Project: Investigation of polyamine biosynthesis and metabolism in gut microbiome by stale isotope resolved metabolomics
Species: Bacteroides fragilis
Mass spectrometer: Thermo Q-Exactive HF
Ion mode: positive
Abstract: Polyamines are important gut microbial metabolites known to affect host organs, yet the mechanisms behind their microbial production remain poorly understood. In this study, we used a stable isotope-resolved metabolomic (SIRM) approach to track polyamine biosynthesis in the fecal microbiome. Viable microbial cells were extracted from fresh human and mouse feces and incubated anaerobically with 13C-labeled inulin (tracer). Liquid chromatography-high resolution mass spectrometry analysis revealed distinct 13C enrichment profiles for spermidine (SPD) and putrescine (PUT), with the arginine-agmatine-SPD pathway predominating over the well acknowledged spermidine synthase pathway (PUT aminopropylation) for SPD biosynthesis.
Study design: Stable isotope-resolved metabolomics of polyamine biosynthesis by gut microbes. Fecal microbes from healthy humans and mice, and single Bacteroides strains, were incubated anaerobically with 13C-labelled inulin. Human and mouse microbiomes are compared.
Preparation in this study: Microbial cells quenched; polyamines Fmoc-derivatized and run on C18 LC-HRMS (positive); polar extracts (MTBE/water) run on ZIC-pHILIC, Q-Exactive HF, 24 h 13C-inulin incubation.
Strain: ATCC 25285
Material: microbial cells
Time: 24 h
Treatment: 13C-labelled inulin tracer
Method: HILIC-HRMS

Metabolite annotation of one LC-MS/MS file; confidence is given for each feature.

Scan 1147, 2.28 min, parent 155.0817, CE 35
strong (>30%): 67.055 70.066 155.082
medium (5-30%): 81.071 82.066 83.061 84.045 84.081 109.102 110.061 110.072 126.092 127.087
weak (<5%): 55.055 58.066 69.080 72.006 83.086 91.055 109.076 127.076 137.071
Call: Ion formula C7H11N2O2+; adduct and structure open. May be an in-source fragment. Confidence 1.00.
Fragment ions: 155.082 precursor; 137.071 C7H9N2O+; 127.087 C6H11N2O+; 110.061 C6H8NO+; 109.076 C6H9N2+; 84.081 C5H10N+; 84.045 C4H6NO+; 83.086 C6H11+; 83.061 C4H7N2+; 82.066 C5H8N+; 81.071 C6H9+; 70.066 C4H8N+; 67.055 C5H7+; 58.066 C3H8N+; 55.055 C4H7+

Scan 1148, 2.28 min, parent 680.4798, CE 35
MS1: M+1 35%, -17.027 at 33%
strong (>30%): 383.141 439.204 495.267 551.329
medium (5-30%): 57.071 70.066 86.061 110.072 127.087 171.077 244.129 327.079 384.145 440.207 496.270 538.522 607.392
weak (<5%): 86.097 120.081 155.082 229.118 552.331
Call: Ion formula C42H67NO4P+; adduct and structure open. Confidence 0.94.
Fragment ions: 607.392 C38H56O4P+; 551.329 C34H48O4P+; 495.267 C30H40O4P+; 439.204 C26H32O4P+; 383.141 C22H24O4P+; 327.079 C18H16O4P+; 57.071 C4H9+

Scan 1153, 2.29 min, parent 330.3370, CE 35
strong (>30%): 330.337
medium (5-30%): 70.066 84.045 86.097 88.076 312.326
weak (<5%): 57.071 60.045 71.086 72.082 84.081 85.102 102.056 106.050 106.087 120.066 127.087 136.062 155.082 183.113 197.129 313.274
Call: Ion formula C20H44NO2+; adduct and structure open. Confidence 0.98.
Fragment ions: 330.337 precursor; 312.326 C20H42NO+; 85.102 C6H13+; 71.086 C5H11+; 57.071 C4H9+

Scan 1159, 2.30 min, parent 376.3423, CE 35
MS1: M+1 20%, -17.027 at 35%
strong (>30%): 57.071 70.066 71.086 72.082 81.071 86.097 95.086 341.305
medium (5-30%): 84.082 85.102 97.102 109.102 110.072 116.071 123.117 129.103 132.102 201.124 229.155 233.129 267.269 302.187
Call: Ion formula C21H46NO4+; adduct and structure open. Confidence 1.00.
Fragment ions: 341.305 C21H41O3+; 267.269 C18H35O+; 123.117 C9H15+; 109.102 C8H13+; 97.102 C7H13+; 95.086 C7H11+; 85.102 C6H13+; 81.071 C6H9+; 71.086 C5H11+; 57.071 C4H9+

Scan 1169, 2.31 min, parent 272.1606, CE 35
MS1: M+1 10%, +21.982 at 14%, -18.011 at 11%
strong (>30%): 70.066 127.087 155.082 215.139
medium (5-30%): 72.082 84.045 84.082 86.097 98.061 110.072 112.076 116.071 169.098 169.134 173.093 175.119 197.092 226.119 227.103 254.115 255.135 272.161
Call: Ion C12H22N3O4+, likely [M+H]+ of C12H21N3O4; structure open. Confidence 0.96.
Fragment ions: 272.161 precursor; 255.135 C12H19N2O4+; 227.103 C10H15N2O4+; 226.119 C10H16N3O3+; 215.139 C10H19N2O3+; 197.092 C9H13N2O3+; 173.093 C7H13N2O3+; 169.134 C9H17N2O+; 169.098 C8H13N2O2+; 155.082 C7H11N2O2+; 127.087 C6H11N2O+; 116.071 C5H10NO2+; 112.076 C6H10NO+; 110.072 C5H8N3+; 98.061 C5H8NO+; 86.097 C5H12N+; 84.082 C5H10N+; 84.045 C4H6NO+; 72.082 C4H10N+; 70.066 C4H8N+
Ranked candidates for C12H21N3O4 [M+H]+: Gly-Pro-Val, CC(C)C(NC(=O)C1CCCN1C(=O)CN)C(=O)O, p=0.51; other, p=0.49

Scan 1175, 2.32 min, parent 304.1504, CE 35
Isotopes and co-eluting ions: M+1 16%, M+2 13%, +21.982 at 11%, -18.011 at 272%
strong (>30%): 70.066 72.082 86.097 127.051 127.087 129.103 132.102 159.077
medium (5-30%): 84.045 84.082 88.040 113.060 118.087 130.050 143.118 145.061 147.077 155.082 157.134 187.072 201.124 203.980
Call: Ion C12H22N3O6+, likely [M+H]+ of C12H21N3O6; structure open. Confidence 0.95.
Fragment ions: 201.124 C9H17N2O3+; 187.072 C7H11N2O4+; 159.077 C6H11N2O3+; 157.134 C8H17N2O+; 155.082 C7H11N2O2+; 147.077 C5H11N2O3+; 145.061 C5H9N2O3+; 143.118 C7H15N2O+; 132.102 C6H14NO2+; 130.050 C5H8NO3+; 129.103 C6H13N2O+; 127.087 C6H11N2O+; 127.051 C5H7N2O2+; 118.087 C5H12NO2+; 113.060 C6H9O2+; 88.040 C3H6NO2+; 86.097 C5H12N+; 84.082 C5H10N+; 84.045 C4H6NO+; 72.082 C4H10N+; 70.066 C4H8N+

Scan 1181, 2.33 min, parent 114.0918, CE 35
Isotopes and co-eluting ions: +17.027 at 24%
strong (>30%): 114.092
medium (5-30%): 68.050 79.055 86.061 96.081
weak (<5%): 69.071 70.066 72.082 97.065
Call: Ion formula C6H12NO+; adduct and structure open. Confidence 1.00.
Fragment ions: 114.092 precursor; 97.065 C6H9O+; 96.081 C6H10N+; 86.061 C4H8NO+; 79.055 C6H7+; 72.082 C4H10N+; 70.066 C4H8N+; 69.071 C5H9+; 68.050 C4H6N+

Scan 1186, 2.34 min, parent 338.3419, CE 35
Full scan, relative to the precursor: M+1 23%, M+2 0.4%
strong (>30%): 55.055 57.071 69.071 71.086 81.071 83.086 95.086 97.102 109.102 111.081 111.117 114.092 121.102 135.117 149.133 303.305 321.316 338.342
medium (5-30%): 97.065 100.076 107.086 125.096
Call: [M+H]+ of FA 22:1 amide, C22H43NO; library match, given at the level the spectrum supports. Double-bond position and branching are not determined.
Fragment ions: 338.342 precursor; 321.316 C22H41O+; 303.305 C22H39+; 149.133 C11H17+; 135.117 C10H15+; 125.096 C8H13O+; 121.102 C9H13+; 114.092 C6H12NO+; 111.117 C8H15+; 111.081 C7H11O+; 109.102 C8H13+; 107.086 C8H11+; 100.076 C5H10NO+; 97.102 C7H13+; 97.065 C6H9O+; 95.086 C7H11+; 83.086 C6H11+; 81.071 C6H9+; 71.086 C5H11+; 69.071 C5H9+; 57.071 C4H9+; 55.055 C4H7+
